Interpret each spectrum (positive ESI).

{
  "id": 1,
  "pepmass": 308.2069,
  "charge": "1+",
  "peaks": [[291.158, 27], [290.178, 21], [273.171, 103], [232.141, 23], [229.144, 28], [215.128, 311, "C11H19O4+ loss of C3H11NO2"], [199.133, 21], [197.117, 58, "C11H17O3+"], [161.096, 29], [126.128, 24], [125.096, 30], [117.091, 57, "C6H13O2+"], [115.076, 86, "C6H11O2+"], [107.086, 20], [103.076, 38], [101.060, 57, "C5H9O2+"], [99.044, 999, "C5H7O2+"], [86.097, 22], [83.049, 51, "C5H7O+"], [75.044, 21]]
}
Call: Ion C14H30NO6+, likely [M+NH4]+ of C14H26O6; structure open. Retention 7.3 min.

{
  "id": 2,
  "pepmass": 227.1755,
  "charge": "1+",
  "peaks": [[227.176, 490, "C12H23N2O2+ precursor"], [209.168, 264], [191.143, 20], [169.086, 34], [149.096, 29], [135.117, 23], [123.080, 79, "C8H11O+"], [121.101, 35], [109.065, 25], [107.086, 21], [100.112, 999, "C6H14N+"], [90.977, 40], [83.086, 44, "C6H11+"]]
}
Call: Composition C12H23N2O2+; not identified further. Retention 7.3 min.

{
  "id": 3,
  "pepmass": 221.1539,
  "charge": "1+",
  "peaks": [[221.154, 780, "C14H21O2+ precursor"], [203.143, 457, "C14H19O+ loss of H2O"], [203.107, 298], [203.070, 125], [185.133, 282, "C14H17+ loss of 2 H2O"], [185.097, 91], [179.143, 276, "C12H19O+ loss of C2H2O"], [179.107, 90, "C11H15O2+ loss of C3H6"], [175.148, 145, "C13H19+ loss of CH2O2"], [175.112, 207, "C12H15O+ loss of C2H6O"], [163.112, 502, "C11H15O+ loss of C3H6O"], [161.133, 349, "C12H17+ loss of C2H4O2"], [161.096, 220, "C11H13O+ loss of C3H8O"], [159.117, 172, "C12H15+ loss of C2H6O2"], [157.102, 125, "C12H13+ loss of C2H8O2"], [147.117, 102, "C11H15+ loss of C3H6O2"], [147.080, 171, "C10H11O+ loss of C4H10O"], [145.101, 254, "C11H13+ loss of C3H8O2"], [143.086, 165, "C11H11+ loss of C3H10O2"], [137.059, 125, "C8H9O2+ loss of C6H12"], [135.117, 83, "C10H15+ loss of C4H6O2"], [135.081, 88, "C9H11O+ loss of C5H10O"], [133.101, 268, "C10H13+ loss of C4H8O2"], [123.081, 999, "C8H11O+ loss of C6H10O"], [121.101, 274, "C9H13+"], [121.065, 92, "C8H9O+"], [119.086, 256, "C9H11+"], [109.065, 114, "C7H9O+"], [107.086, 150, "C8H11+"], [105.070, 195, "C8H9+"], [95.086, 100, "C7H11+"], [95.049, 932, "C6H7O+"], [93.070, 109, "C7H9+"], [91.054, 85, "C7H7+"], [90.977, 152], [81.070, 91, "C6H9+"]]
}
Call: Composition C14H21O2+; not identified further. Retention 7.3 min.

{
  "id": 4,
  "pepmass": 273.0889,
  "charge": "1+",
  "peaks": [[273.089, 152, "C14H18KO3+ precursor"], [223.037, 21], [215.047, 999, "C11H12KO2+ loss of C3H6O"], [205.026, 98, "C9H10KO3+ loss of C5H8"], [197.036, 49, "C11H10KO+ loss of C3H8O2"], [187.016, 978, "C9H8KO2+ loss of C5H10O"], [175.016, 805, "C8H8KO2+ loss of C6H10O"], [135.081, 27], [117.070, 179, "C9H9+"], [115.054, 90, "C9H7+"], [107.049, 62, "C7H7O+"], [98.984, 93, "C2H4KO2+"], [95.049, 27]]
}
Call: Composition C14H18KO3+; not identified further. Another ion of the same compound would help confirm this. Retention 7.4 min.

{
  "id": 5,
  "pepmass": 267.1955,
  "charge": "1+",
  "peaks": [[267.195, 999, "C16H27O3+ precursor"], [249.185, 694, "C16H25O2+ loss of H2O"], [231.174, 363, "C16H23O+ loss of 2 H2O"], [213.164, 973, "C16H21+ loss of 3 H2O"], [207.174, 24], [203.179, 57, "C15H23+ loss of CH2O2 + H2O"], [193.122, 33], [191.143, 27], [189.164, 82, "C14H21+ loss of C2H6O3"], [189.127, 54, "C13H17O+ loss of C3H10O2"], [177.127, 24], [175.112, 146], [173.132, 99, "C13H17+ loss of C3H10O3"], [171.117, 143, "C13H15+ loss of C3H12O3"], [163.148, 46, "C12H19+"], [161.132, 71, "C12H17+"], [161.096, 29], [159.117, 46], [157.101, 127], [149.096, 60, "C10H13O+"], [147.117, 93, "C11H15+"], [147.080, 38], [145.101, 35], [143.085, 51, "C11H11+"], [135.117, 55, "C10H15+"], [133.101, 105, "C10H13+"], [131.085, 34], [123.080, 30], [121.101, 52, "C9H13+"], [119.085, 48, "C9H11+"], [113.096, 28], [109.101, 44, "C8H13+"], [107.085, 47, "C8H11+"], [105.070, 28], [95.085, 38], [83.086, 27]]
}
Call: Ion C16H27O3+, likely [M+H]+ of C16H26O3; structure open. Retention 7.5 min.

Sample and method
Source given for the study: environmental samples
Instrument: Q Exactive
This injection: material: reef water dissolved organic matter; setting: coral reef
Dataset: Moorea2021 Diel PearlJam Recharge
Accession: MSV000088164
